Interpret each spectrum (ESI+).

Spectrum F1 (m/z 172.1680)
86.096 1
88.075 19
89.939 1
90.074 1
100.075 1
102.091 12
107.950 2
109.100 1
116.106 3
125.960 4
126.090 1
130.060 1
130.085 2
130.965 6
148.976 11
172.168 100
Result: C10H22NO+; most likely C10H21NO as [M+H]+. No structure assigned. Retention 4.1 min.
Fragment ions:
  172.168 C10H22NO+ precursor
  116.106 C6H14NO+ loss of C4H8
  109.100 C8H13+ loss of C2H9NO
  102.091 C5H12NO+ loss of C5H10
  88.075 C4H10NO+ loss of C6H12
Chance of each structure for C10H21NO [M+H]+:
  Decanamide, CCCCCCCCCC(N)=O: 0.12
  N,N-Dimethyloctanamide, CCCCCCCC(=O)N(C)C: 0.07
  none of these: 0.81

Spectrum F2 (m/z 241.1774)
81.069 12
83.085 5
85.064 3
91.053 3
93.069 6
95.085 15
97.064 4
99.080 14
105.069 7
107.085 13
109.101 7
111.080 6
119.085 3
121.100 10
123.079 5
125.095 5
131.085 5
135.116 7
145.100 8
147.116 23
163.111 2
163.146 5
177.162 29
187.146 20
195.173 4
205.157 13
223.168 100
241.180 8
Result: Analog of FA 18:2;O; mass difference -56.0626, -C4H8. Ion C14H25O3+, neutral C14H24O3. Probably C4H8 fewer (shorter chain); the site is not known. The scaffold is a hypothesis. Retention 3.9 min.
Fragment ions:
  241.180 C14H25O3+ precursor
  223.168 C14H23O2+ loss of H2O
  205.157 C14H21O+ loss of 2 H2O
  195.173 C13H23O+ loss of CH2O2
  187.146 C14H19+ loss of 3 H2O
  177.162 C13H21+ loss of CH2O2 + H2O
  163.146 C12H19+ loss of C2H6O3
  163.111 C11H15O+ loss of C3H10O2
  147.116 C11H15+ loss of C3H10O3
  145.100 C11H13+ loss of C3H12O3
  135.116 C10H15+
  131.085 C10H11+
  125.095 C8H13O+
  123.079 C8H11O+
  121.100 C9H13+
  119.085 C9H11+
  111.080 C7H11O+
  109.101 C8H13+
  107.085 C8H11+
  105.069 C8H9+
  99.080 C6H11O+
  97.064 C6H9O+
  95.085 C7H11+
  93.069 C7H9+
  91.053 C7H7+
  83.085 C6H11+
  81.069 C6H9+

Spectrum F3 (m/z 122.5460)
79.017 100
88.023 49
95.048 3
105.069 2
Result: No confident match or formula. Retention 4.1 min.

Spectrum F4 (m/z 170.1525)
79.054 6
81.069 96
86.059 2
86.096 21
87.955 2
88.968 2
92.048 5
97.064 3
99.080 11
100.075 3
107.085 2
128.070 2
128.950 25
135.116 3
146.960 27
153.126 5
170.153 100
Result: Composition C10H20NO+; not identified further. Retention 3.8 min.
Fragment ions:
  170.153 C10H20NO+ precursor
  153.126 C10H17O+ loss of NH3
  99.080 C6H11O+ loss of C4H9N
  86.096 C5H12N+ loss of C5H8O
  81.069 C6H9+ loss of C4H11NO
  79.054 C6H7+ loss of C4H13NO

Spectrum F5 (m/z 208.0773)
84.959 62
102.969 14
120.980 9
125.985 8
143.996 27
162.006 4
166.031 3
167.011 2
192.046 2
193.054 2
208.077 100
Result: Not annotated. Retention 3.8 min.

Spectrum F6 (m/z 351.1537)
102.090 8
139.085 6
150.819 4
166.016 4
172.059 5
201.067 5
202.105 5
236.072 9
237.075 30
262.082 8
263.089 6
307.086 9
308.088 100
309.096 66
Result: No confident match or formula. Retention 4.2 min.

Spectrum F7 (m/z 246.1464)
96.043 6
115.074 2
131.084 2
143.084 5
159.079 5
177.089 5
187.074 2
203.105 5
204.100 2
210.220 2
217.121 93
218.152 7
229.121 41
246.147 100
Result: Composition C15H20NO2+; not identified further. Retention 3.9 min.
Fragment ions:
  246.147 C15H20NO2+ precursor
  229.121 C15H17O2+ loss of NH3
  218.152 C14H20NO+ loss of CO
  217.121 C14H17O2+ loss of CH3N
  203.105 C13H15O2+ loss of C2H5N
  177.089 C11H13O2+ loss of C4H7N
  159.079 C11H11O+ loss of C4H9NO
  143.084 C11H11+
  96.043 C5H6NO+

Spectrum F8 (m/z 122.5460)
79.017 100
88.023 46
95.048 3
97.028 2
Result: No confident match or formula. Retention 3.9 min.

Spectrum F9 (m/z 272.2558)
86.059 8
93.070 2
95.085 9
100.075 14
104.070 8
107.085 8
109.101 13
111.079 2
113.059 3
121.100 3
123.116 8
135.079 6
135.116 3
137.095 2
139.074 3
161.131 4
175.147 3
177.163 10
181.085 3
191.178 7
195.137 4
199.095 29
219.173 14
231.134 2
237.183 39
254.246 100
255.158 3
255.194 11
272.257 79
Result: C16H34NO2+; most likely C16H33NO2 as [M+H]+. No structure assigned. Retention 4.1 min.
Fragment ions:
  272.257 C16H34NO2+ precursor
  254.246 C16H32NO+ loss of H2O
  191.178 C14H23+ loss of C2H11NO2
  177.163 C13H21+ loss of C3H13NO2
  123.116 C9H15+
  109.101 C8H13+
  107.085 C8H11+
  104.070 C4H10NO2+
  100.075 C5H10NO+
  95.085 C7H11+
  86.059 C4H8NO+

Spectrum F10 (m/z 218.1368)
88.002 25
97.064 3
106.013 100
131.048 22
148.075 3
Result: Composition C10H20NO4+; not identified further. Retention 4.0 min.
Fragment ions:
  106.013 C2H4NO4+
  88.002 C2H2NO3+

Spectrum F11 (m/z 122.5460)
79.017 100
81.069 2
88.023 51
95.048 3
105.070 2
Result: Not annotated. Retention 4.2 min.

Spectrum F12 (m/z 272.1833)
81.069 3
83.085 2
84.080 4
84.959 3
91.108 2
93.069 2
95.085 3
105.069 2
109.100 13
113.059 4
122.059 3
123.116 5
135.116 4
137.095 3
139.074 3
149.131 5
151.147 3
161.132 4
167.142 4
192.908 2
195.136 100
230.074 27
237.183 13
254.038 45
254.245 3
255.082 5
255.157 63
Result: C14H26NO4+; most likely C14H22O4 as [M+NH4]+. No structure assigned. Retention 3.9 min.
Fragment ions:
  255.157 C14H23O4+ loss of NH3
  195.136 C12H19O2+ loss of C2H7NO2
  161.132 C12H17+
  149.131 C11H17+
  135.116 C10H15+
  123.116 C9H15+
  109.100 C8H13+

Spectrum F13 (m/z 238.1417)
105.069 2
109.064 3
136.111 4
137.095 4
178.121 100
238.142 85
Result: C13H20NO3+; most likely C13H19NO3 as [M+H]+. No structure assigned. Retention 3.8 min.
Fragment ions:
  238.142 C13H20NO3+ precursor
  178.121 C11H16NO+ loss of C2H4O2
  136.111 C9H14N+

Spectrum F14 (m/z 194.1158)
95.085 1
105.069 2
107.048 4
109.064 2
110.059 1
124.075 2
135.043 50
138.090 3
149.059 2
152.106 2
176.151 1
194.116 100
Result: Composition C11H16NO2+; not identified further. Retention 3.8 min.
Fragment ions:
  194.116 C11H16NO2+ precursor
  152.106 C9H14NO+ loss of C2H2O
  138.090 C8H12NO+ loss of C3H4O
  135.043 C8H7O2+ loss of C3H9N
  124.075 C7H10NO+ loss of C4H6O
  109.064 C7H9O+ loss of C4H7NO
  107.048 C7H7O+ loss of C4H9NO

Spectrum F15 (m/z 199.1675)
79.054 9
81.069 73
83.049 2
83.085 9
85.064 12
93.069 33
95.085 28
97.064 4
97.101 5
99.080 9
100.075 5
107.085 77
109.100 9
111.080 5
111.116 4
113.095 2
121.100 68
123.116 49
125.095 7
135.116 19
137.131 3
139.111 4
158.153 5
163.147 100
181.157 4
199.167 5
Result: C12H23O2+; most likely C12H22O2 as [M+H]+. No structure assigned. Retention 3.8 min.
Fragment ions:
  199.167 C12H23O2+ precursor
  181.157 C12H21O+ loss of H2O
  163.147 C12H19+ loss of 2 H2O
  139.111 C9H15O+ loss of C3H8O
  135.116 C10H15+ loss of C2H8O2
  125.095 C8H13O+ loss of C4H10O
  123.116 C9H15+ loss of C3H8O2
  121.100 C9H13+ loss of C3H10O2
  111.116 C8H15+ loss of C4H8O2
  111.080 C7H11O+ loss of C5H12O
  109.100 C8H13+ loss of C4H10O2
  107.085 C8H11+ loss of C4H12O2
  99.080 C6H11O+
  97.101 C7H13+
  95.085 C7H11+
  93.069 C7H9+
  85.064 C5H9O+
  83.085 C6H11+
  81.069 C6H9+
  79.054 C6H7+

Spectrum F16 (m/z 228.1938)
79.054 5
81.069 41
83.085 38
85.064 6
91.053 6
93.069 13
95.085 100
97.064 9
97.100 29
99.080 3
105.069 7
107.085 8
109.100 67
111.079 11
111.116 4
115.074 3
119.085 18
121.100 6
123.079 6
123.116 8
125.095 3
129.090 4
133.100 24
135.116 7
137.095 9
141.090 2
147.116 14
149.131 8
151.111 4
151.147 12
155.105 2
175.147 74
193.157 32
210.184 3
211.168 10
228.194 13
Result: Composition C13H26NO2+; not identified further. Class: Fatty Acyls. Retention 3.8 min.
Fragment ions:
  228.194 C13H26NO2+ precursor
  211.168 C13H23O2+ loss of NH3
  193.157 C13H21O+ loss of H2O + NH3
  175.147 C13H19+ loss of 2 H2O + NH3
  151.147 C11H19+ loss of C2H7NO2
  151.111 C10H15O+ loss of C3H11NO
  149.131 C11H17+ loss of C2H9NO2
  147.116 C11H15+ loss of C2H11NO2
  135.116 C10H15+ loss of C3H11NO2
  133.100 C10H13+ loss of C3H13NO2
  123.116 C9H15+
  123.079 C8H11O+
  121.100 C9H13+
  119.085 C9H11+
  111.116 C8H15+
  111.079 C7H11O+
  109.100 C8H13+
  107.085 C8H11+
  105.069 C8H9+
  97.100 C7H13+
  97.064 C6H9O+
  95.085 C7H11+
  93.069 C7H9+
  91.053 C7H7+
  85.064 C5H9O+
  83.085 C6H11+
  81.069 C6H9+
  79.054 C6H7+

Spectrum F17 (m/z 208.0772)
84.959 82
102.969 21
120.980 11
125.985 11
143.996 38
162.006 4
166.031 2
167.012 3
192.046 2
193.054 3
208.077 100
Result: No annotation. Retention 3.7 min.

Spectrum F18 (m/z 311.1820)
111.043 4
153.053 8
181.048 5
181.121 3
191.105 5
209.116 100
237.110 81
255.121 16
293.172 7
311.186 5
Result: Best ion formula, uncertain: C17H27O5+. Retention 4.2 min.
Fragment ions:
  311.186 C17H27O5+ precursor
  293.172 C17H25O4+ loss of H2O
  255.121 C13H19O5+ loss of C4H8
  237.110 C13H17O4+ loss of C4H10O
  209.116 C12H17O3+
  191.105 C12H15O2+
  181.048 C9H9O4+
  153.053 C8H9O3+

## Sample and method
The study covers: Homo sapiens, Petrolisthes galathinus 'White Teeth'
Instrument: Q Exactive
Extract: methanol-water (1:1)
Method: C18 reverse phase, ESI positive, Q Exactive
Data set: phase2 1000 teeth
Keywords: Teeth, Stains
Accession: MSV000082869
